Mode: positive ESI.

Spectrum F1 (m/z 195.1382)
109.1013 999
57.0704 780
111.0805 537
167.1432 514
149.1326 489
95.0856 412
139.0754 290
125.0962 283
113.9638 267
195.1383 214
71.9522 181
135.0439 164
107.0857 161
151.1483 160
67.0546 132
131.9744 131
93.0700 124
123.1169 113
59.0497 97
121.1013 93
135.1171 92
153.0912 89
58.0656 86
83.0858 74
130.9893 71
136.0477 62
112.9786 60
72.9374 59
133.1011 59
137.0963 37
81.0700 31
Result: Composition C12H19O2+; not identified further. Confidence 1.00. Eluted at 4.8 min.
Peaks:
  57.0704: C4H9+
  59.0497: C3H7O+
  67.0546: C5H7+
  83.0858: C6H11+
  93.0700: C7H9+
  95.0856: C7H11+
  107.0857: C8H11+ loss of C4H8O2
  109.1013: C8H13+ loss of C4H6O2
  111.0805: C7H11O+ loss of C5H8O
  121.1013: C9H13+ loss of C3H6O2
  123.1169: C9H15+ loss of C3H4O2
  125.0962: C8H13O+ loss of C4H6O
  133.1011: C10H13+ loss of C2H6O2
  135.1171: C10H15+ loss of C2H4O2
  139.0754: C8H11O2+ loss of C4H8
  149.1326: C11H17+ loss of CH2O2
  151.1483: C11H19+ loss of CO2
  153.0912: C9H13O2+ loss of C3H6
  167.1432: C11H19O+ loss of CO
  195.1383: C12H19O2+ precursor

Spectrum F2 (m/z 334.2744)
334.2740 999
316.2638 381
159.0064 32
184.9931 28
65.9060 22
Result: Composition C21H36NO2+; not identified further. Confidence 0.99. Eluted at 5.1 min.
Peaks:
  316.2638: C21H34NO+ loss of H2O
  334.2740: C21H36NO2+ precursor
Candidates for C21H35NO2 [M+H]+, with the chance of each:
  Preubetain H, CC(O)CCCCCCCC1CC(O)C(Cc2ccccc2)N1C (0.07)
  CC(O)C1CCC2C3CCC4N(C)C(=O)CCC4(C)C3CCC12C (0.05)
  Preubetain I, CCC(O)CCCCCCC1CC(O)C(Cc2ccccc2)N1C (0.04)
  none of these (0.84)

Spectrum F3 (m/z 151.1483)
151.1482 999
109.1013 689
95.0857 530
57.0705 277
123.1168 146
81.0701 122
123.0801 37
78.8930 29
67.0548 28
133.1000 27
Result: Composition C11H19+; not identified further. Confidence 1.00. Eluted at 4.8 min.
Peaks:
  57.0705: C4H9+ loss of C7H10
  67.0548: C5H7+ loss of C6H12
  81.0701: C6H9+ loss of C5H10
  95.0857: C7H11+ loss of C4H8
  109.1013: C8H13+ loss of C3H6
  123.1168: C9H15+ loss of C2H4
  151.1482: C11H19+ precursor

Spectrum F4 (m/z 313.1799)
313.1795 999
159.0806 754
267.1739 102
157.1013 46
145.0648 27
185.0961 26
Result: Composition C20H25O3+; not identified further. Confidence 1.00. Eluted at 4.6 min.
Peaks:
  157.1013: C12H13+
  159.0806: C11H11O+
  267.1739: C19H23O+ loss of CH2O2
  313.1795: C20H25O3+ precursor

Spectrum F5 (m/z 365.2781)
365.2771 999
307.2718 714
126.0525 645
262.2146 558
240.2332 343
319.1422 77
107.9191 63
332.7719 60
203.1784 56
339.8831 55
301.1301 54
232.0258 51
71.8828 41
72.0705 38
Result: [M+Na]+ of C19H38N2O3: Lauramidopropyl betaine, CCCCCCCCCCCC(=O)NCCC[N+](C)(C)CC(=O)[O-], or an isomer much like it. Confidence 0.92. Eluted at 4.9 min.
Peaks:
  126.0525: C4H9NNaO2+
  240.2332: C15H30NO+
  262.2146: C15H29NNaO+
  307.2718: C17H36N2NaO+ loss of C2H2O2
  365.2771: C19H38N2NaO3+ precursor
Candidates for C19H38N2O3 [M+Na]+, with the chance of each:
  Lauramidopropyl betaine, CCCCCCCCCCCC(=O)NCCC[N+](C)(C)CC(=O)[O-] (0.92)
  none of these (0.08)

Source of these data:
Source: Mus musculus
Mass spectrometer: Q Exactive
Treatment: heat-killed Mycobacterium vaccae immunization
Setting: chronic disruption of rhythms
Method: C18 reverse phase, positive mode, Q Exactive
Strain: C57BL/6N
Latitude and longitude as deposited: 40.10 N, 107.25 W
Social defeat: no (home cage control)
Time: day 64
Material: blood plasma
Study: ONR Primary - plasma
Accession: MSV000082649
